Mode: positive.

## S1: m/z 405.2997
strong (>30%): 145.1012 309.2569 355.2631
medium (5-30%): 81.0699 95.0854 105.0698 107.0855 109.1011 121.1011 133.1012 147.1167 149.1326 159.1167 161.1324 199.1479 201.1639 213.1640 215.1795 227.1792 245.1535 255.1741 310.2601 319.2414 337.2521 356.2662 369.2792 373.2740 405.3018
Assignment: methyl (3alpha)-3-hydroxy-12-oxocholan-24-oate, C25H40O4, [M+H]+, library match (level 2). SMILES C1CC2CC(O)CCC2(C)C2CC(=O)C3(C)C(C(C)CCC(=O)OC)CCC3C12 No standard was run, so an isomer is possible. Retention time: 6.4 min.
Assigned peaks: 81.0699 C6H9+ | 95.0854 C7H11+ | 105.0698 C8H9+ | 107.0855 C8H11+ | 109.1011 C8H13+ | 121.1011 C9H13+ | 133.1012 C10H13+ | 145.1012 C11H13+ | 147.1167 C11H15+ | 149.1326 C11H17+ | 159.1167 C12H15+ | 161.1324 C12H17+ | 199.1479 C15H19+ | 201.1639 C15H21+ | 213.1640 C16H21+ | 215.1795 C16H23+ | 227.1792 C17H23+ | 245.1535 C16H21O2+ | 309.2569 C23H33+ loss of C2H8O4 | 319.2414 C24H31+ loss of CH10O4 | 337.2521 C24H33O+ loss of CH8O3 | 355.2631 C24H35O2+ loss of CH6O2 | 369.2792 C25H37O2+ loss of 2 H2O | 373.2740 C24H37O3+ loss of CH4O | 405.3018 C25H41O4+ precursor

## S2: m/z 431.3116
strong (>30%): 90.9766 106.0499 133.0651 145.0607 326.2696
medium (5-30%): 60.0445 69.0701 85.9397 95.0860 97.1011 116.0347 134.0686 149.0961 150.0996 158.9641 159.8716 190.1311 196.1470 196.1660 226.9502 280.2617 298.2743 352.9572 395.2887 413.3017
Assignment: Likely formula C22H42N2O6 ([M+H]+, ion C22H43N2O6+). Retention time: 6.3 min.
Assigned peaks: 60.0445 C2H6NO+ | 69.0701 C5H9+ | 95.0860 C7H11+ | 97.1011 C7H13+ | 106.0499 C3H8NO3+ | 116.0347 C4H6NO3+ | 133.0651 C9H9O+ | 145.0607 C5H9N2O3+ | 149.0961 C10H13O+ | 298.2743 C18H36NO2+ | 326.2696 C19H36NO3+ | 413.3017 C22H41N2O5+ loss of H2O
Structure candidates for C22H42N2O6 [M+H]+, most likely first: N-3-hydroxy-13-methyl-hexadecanoyl glycyl-serine, CC(C)CCCCCCCCCCCC(O)CC(=O)NCC(=O)NC(CO)C(=O)O 0.30 | CCCCCCCCCCCCCCC(O)CC(=O)NCC(=O)NC(CO)C(=O)O (in silico) 0.03 | CCCC(C)CCCCCCCCCC(O)CC(=O)NCC(=O)NC(CO)C(=O)O 0.03 | other 0.64

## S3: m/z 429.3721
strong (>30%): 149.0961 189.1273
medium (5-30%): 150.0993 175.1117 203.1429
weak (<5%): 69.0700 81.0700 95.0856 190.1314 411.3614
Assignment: Ion formula C29H49O2+; adduct and structure open. Retention time: 6.2 min.
Assigned peaks: 95.0856 C7H11+ | 149.0961 C10H13O+ | 175.1117 C12H15O+ | 189.1273 C13H17O+ | 203.1429 C14H19O+ | 411.3614 C29H47O+ loss of H2O

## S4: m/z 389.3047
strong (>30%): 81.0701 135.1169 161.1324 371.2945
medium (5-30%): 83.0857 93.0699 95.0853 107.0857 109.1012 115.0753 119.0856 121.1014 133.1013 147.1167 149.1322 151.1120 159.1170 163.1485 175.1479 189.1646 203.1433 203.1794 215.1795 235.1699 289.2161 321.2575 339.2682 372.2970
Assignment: Ion formula C25H41O3+; adduct and structure open. Retention time: 6.1 min.
Assigned peaks: 81.0701 C6H9+ | 83.0857 C6H11+ | 93.0699 C7H9+ | 95.0853 C7H11+ | 107.0857 C8H11+ | 109.1012 C8H13+ | 115.0753 C6H11O2+ | 119.0856 C9H11+ | 121.1014 C9H13+ | 133.1013 C10H13+ | 135.1169 C10H15+ | 147.1167 C11H15+ | 149.1322 C11H17+ | 151.1120 C10H15O+ | 159.1170 C12H15+ | 161.1324 C12H17+ | 163.1485 C12H19+ | 175.1479 C13H19+ | 189.1646 C14H21+ | 203.1433 C14H19O+ | 203.1794 C15H23+ | 215.1795 C16H23+ | 235.1699 C15H23O2+ | 289.2161 C19H29O2+ | 321.2575 C24H33+ loss of CH8O3 | 339.2682 C24H35O+ loss of CH6O2 | 371.2945 C25H39O2+ loss of H2O

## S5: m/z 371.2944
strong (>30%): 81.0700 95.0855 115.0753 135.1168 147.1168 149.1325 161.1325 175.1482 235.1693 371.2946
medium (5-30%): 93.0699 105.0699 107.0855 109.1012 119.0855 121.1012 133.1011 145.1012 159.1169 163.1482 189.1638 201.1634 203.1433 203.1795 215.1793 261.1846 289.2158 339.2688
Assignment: Ion formula C25H39O2+; adduct and structure open. Likely class: Steroids and steroid derivatives. Retention time: 6.1 min.
Assigned peaks: 81.0700 C6H9+ | 93.0699 C7H9+ | 95.0855 C7H11+ | 105.0699 C8H9+ | 107.0855 C8H11+ | 109.1012 C8H13+ | 115.0753 C6H11O2+ | 119.0855 C9H11+ | 121.1012 C9H13+ | 133.1011 C10H13+ | 135.1168 C10H15+ | 145.1012 C11H13+ | 147.1168 C11H15+ | 149.1325 C11H17+ | 159.1169 C12H15+ | 161.1325 C12H17+ | 163.1482 C12H19+ | 175.1482 C13H19+ | 189.1638 C14H21+ | 201.1634 C15H21+ | 203.1433 C14H19O+ | 203.1795 C15H23+ | 215.1793 C16H23+ | 235.1693 C15H23O2+ | 261.1846 C17H25O2+ | 289.2158 C19H29O2+ loss of C6H10 | 339.2688 C24H35O+ loss of CH4O | 371.2946 C25H39O2+ precursor

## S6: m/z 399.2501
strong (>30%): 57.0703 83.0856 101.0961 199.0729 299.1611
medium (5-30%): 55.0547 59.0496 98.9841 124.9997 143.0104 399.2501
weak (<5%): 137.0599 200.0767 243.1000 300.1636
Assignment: [M+H]+ of C18H39O7P: Tri(butoxyethyl)phosphate, CCCCOCCOP(=O)(OCCOCCCC)OCCOCCCC. Retention time: 6.5 min.
Assigned peaks: 55.0547 C4H7+ | 57.0703 C4H9+ | 59.0496 C3H7O+ | 83.0856 C6H11+ | 98.9841 H4O4P+ | 101.0961 C6H13O+ | 124.9997 C2H6O4P+ | 143.0104 C2H8O5P+ | 199.0729 C6H16O5P+ | 299.1611 C12H28O6P+ | 399.2501 C18H40O7P+ precursor
Structure candidates for C18H39O7P [M+H]+, most likely first: Tri(butoxyethyl)phosphate, CCCCOCCOP(=O)(OCCOCCCC)OCCOCCCC 0.97 | other 0.03

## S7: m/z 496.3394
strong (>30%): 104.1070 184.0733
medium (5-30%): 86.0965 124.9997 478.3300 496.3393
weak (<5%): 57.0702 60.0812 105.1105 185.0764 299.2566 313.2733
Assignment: lysophosphatidylcholine; LPC 16:0; C24H50NO7P; [M+H]+. Retention time: 6.2 min.
Assigned peaks: 86.0965 C5H12N+ | 104.1070 C5H14NO+ | 124.9997 C2H6O4P+ | 184.0733 C5H15NO4P+ | 478.3300 C24H49NO6P+ loss of H2O | 496.3393 C24H51NO7P+ precursor

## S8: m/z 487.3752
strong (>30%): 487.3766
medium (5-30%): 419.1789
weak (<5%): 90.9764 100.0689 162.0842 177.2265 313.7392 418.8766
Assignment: No annotation. Retention time: 6.2 min.

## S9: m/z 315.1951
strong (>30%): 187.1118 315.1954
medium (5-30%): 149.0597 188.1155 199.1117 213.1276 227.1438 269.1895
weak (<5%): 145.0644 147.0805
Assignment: Level 2: 1,4a-dimethyl-9-oxo-7-propan-2-yl-3,4,10,10a-tetrahydro-2H-phenanthrene-1-carboxylic acid | C20H26O3 | [M+H]+ | CC(C)c1ccc2c(c1)C(=O)CC1C(C)(C(=O)O)CCCC21C. Retention time: 6.0 min.
Assigned peaks: 145.0644 C10H9O+ | 147.0805 C10H11O+ | 187.1118 C13H15O+ | 199.1117 C14H15O+ | 213.1276 C15H17O+ | 227.1438 C16H19O+ loss of C4H8O2 | 269.1895 C19H25O+ loss of CH2O2 | 315.1954 C20H27O3+ precursor

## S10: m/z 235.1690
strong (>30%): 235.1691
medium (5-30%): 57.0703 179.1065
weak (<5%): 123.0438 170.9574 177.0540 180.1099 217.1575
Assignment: Ion formula C15H23O2+; adduct and structure open. Retention time: 6.3 min.
Assigned peaks: 57.0703 C4H9+ | 123.0438 C7H7O2+ | 179.1065 C11H15O2+ loss of C4H8 | 235.1691 C15H23O2+ precursor

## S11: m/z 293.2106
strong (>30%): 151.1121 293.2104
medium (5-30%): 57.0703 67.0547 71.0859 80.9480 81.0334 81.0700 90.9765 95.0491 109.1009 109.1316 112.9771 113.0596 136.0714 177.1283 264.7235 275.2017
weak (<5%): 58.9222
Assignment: Ion formula C18H29O3+; adduct and structure open. Retention time: 6.0 min.
Assigned peaks: 57.0703 C4H9+ | 67.0547 C5H7+ | 71.0859 C5H11+ | 81.0334 C5H5O+ | 81.0700 C6H9+ | 95.0491 C6H7O+ | 109.1009 C8H13+ | 113.0596 C6H9O2+ | 151.1121 C10H15O+ | 177.1283 C12H17O+ | 293.2104 C18H29O3+ precursor

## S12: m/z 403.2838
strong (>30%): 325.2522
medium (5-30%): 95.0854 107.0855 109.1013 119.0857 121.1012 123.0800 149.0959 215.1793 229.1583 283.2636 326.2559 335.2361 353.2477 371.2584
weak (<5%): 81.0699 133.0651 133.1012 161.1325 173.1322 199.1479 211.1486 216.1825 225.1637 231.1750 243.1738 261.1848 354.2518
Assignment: Ion formula C25H39O4+; adduct and structure open. Retention time: 6.4 min.
Assigned peaks: 95.0854 C7H11+ | 107.0855 C8H11+ | 109.1013 C8H13+ | 119.0857 C9H11+ | 121.1012 C9H13+ | 123.0800 C8H11O+ | 149.0959 C10H13O+ | 215.1793 C16H23+ | 229.1583 C16H21O+ | 283.2636 C18H35O2+ | 325.2522 C23H33O+ loss of C2H6O3 | 335.2361 C24H31O+ loss of CH8O3 | 353.2477 C24H33O2+ loss of CH6O2 | 371.2584 C24H35O3+ loss of CH4O

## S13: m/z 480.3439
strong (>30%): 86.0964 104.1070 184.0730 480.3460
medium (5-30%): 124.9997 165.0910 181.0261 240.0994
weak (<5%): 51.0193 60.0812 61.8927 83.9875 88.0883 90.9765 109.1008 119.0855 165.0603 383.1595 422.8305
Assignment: Likely formula C24H50NO6P ([M+H]+, ion C24H51NO6P+). Likely class: Glycerophospholipids. Retention time: 6.5 min.
Assigned peaks: 86.0964 C5H12N+ | 104.1070 C5H14NO+ | 124.9997 C2H6O4P+ | 165.0910 C10H13O2+ | 181.0261 C5H10O5P+ | 184.0730 C5H15NO4P+ | 240.0994 C8H19NO5P+ | 480.3460 C24H51NO6P+ precursor

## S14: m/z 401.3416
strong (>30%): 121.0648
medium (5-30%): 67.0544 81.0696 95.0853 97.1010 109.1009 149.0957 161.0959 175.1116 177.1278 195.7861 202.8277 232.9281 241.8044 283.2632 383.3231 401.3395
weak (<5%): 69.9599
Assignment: Best ion formula, uncertain: C27H45O2+. Retention time: 6.3 min.
Assigned peaks: 67.0544 C5H7+ | 81.0696 C6H9+ | 95.0853 C7H11+ | 97.1010 C7H13+ | 109.1009 C8H13+ | 121.0648 C8H9O+ | 149.0957 C10H13O+ | 161.0959 C11H13O+ | 175.1116 C12H15O+ | 177.1278 C12H17O+ | 283.2632 C18H35O2+ | 401.3395 C27H45O2+ precursor

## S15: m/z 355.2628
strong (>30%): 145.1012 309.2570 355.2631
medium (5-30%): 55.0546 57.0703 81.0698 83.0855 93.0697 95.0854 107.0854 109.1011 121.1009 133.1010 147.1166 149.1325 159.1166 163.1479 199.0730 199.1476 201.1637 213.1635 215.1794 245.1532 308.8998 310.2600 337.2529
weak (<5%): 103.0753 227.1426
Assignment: Ion formula C24H35O2+; adduct and structure open. Likely class: Steroids and steroid derivatives. Retention time: 6.4 min.
Assigned peaks: 55.0546 C4H7+ | 57.0703 C4H9+ | 81.0698 C6H9+ | 83.0855 C6H11+ | 93.0697 C7H9+ | 95.0854 C7H11+ | 107.0854 C8H11+ | 109.1011 C8H13+ | 121.1009 C9H13+ | 133.1010 C10H13+ | 145.1012 C11H13+ | 147.1166 C11H15+ | 149.1325 C11H17+ | 159.1166 C12H15+ | 163.1479 C12H19+ | 199.1476 C15H19+ | 201.1637 C15H21+ | 213.1635 C16H21+ | 215.1794 C16H23+ | 227.1426 C16H19O+ | 245.1532 C16H21O2+ | 309.2570 C23H33+ loss of CH2O2 | 337.2529 C24H33O+ loss of H2O | 355.2631 C24H35O2+ precursor

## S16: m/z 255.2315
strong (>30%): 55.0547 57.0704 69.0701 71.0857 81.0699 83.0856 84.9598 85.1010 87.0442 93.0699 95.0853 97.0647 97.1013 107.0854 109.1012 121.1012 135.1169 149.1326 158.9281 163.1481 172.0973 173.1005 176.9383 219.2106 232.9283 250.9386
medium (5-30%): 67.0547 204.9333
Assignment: Ion formula C16H31O2+; adduct and structure open. Retention time: 6.2 min.
Assigned peaks: 55.0547 C4H7+ | 57.0704 C4H9+ | 67.0547 C5H7+ | 69.0701 C5H9+ | 71.0857 C5H11+ | 81.0699 C6H9+ | 83.0856 C6H11+ | 85.1010 C6H13+ | 87.0442 C4H7O2+ | 93.0699 C7H9+ | 95.0853 C7H11+ | 97.0647 C6H9O+ | 97.1013 C7H13+ | 107.0854 C8H11+ | 109.1012 C8H13+ | 121.1012 C9H13+ | 135.1169 C10H15+ | 219.2106 C16H27+ loss of 2 H2O

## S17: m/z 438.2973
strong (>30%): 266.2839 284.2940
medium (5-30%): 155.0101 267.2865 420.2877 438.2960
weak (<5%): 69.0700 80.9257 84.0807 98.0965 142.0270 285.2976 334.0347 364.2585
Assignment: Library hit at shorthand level: LPE O-16:1 | C21H44NO6P | [M+H]+. Double-bond position and branching are not determined. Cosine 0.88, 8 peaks. Retention time: 6.3 min.
Assigned peaks: 84.0807 C5H10N+ | 98.0965 C6H12N+ | 142.0270 C2H9NO4P+ | 155.0101 C3H8O5P+ | 266.2839 C18H36N+ | 284.2940 C18H38NO+ | 420.2877 C21H43NO5P+ loss of H2O | 438.2960 C21H45NO6P+ precursor

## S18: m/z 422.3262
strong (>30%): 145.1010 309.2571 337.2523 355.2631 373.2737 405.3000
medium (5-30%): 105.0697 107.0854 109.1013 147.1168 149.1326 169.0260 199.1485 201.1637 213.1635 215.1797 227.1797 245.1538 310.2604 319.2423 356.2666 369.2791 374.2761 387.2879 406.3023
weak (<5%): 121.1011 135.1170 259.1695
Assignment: Ion formula C25H44NO4+; adduct and structure open. Likely class: Steroids and steroid derivatives. Retention time: 6.4 min.
Assigned peaks: 105.0697 C8H9+ | 107.0854 C8H11+ | 109.1013 C8H13+ | 121.1011 C9H13+ | 135.1170 C10H15+ | 145.1010 C11H13+ | 147.1168 C11H15+ | 149.1326 C11H17+ | 199.1485 C15H19+ | 201.1637 C15H21+ | 213.1635 C16H21+ | 215.1797 C16H23+ | 227.1797 C17H23+ | 309.2571 C23H33+ | 319.2423 C24H31+ | 337.2523 C24H33O+ loss of CH11NO3 | 355.2631 C24H35O2+ loss of CH9NO2 | 369.2791 C25H37O2+ loss of 2 H2O + NH3 | 373.2737 C24H37O3+ loss of CH7NO | 387.2879 C25H39O3+ loss of H2O + NH3 | 405.3000 C25H41O4+ loss of NH3

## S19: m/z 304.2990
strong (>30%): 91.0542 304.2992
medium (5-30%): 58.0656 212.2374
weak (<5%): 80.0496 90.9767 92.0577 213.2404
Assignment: [M]+ of C21H38N: Benzododecinium, CCCCCCCCCCCC[N+](C)(C)Cc1ccccc1, or an isomer much like it. Retention time: 6.1 min.
Assigned peaks: 58.0656 C3H8N+ | 91.0542 C7H7+ | 212.2374 C14H30N+ loss of C7H8 | 304.2992 C21H38N+ precursor
Structure candidates for C21H38N [M]+, most likely first: Benzododecinium, CCCCCCCCCCCC[N+](C)(C)Cc1ccccc1 0.97 | other 0.03

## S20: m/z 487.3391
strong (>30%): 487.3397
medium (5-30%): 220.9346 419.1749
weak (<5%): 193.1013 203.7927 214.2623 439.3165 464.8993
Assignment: Not annotated. Retention time: 6.0 min.

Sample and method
Sample origin: Mus musculus
MS platform: Q Exactive
Preparation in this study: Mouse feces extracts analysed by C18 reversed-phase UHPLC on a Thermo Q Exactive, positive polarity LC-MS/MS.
Medium: low-fat diet
Genotype: Fpr1 knockout
Material: feces
Data set: SEED - Fpr1
Keywords: Type 2 Diabetes, High Fat Diet, Metabolomics, Fpr1
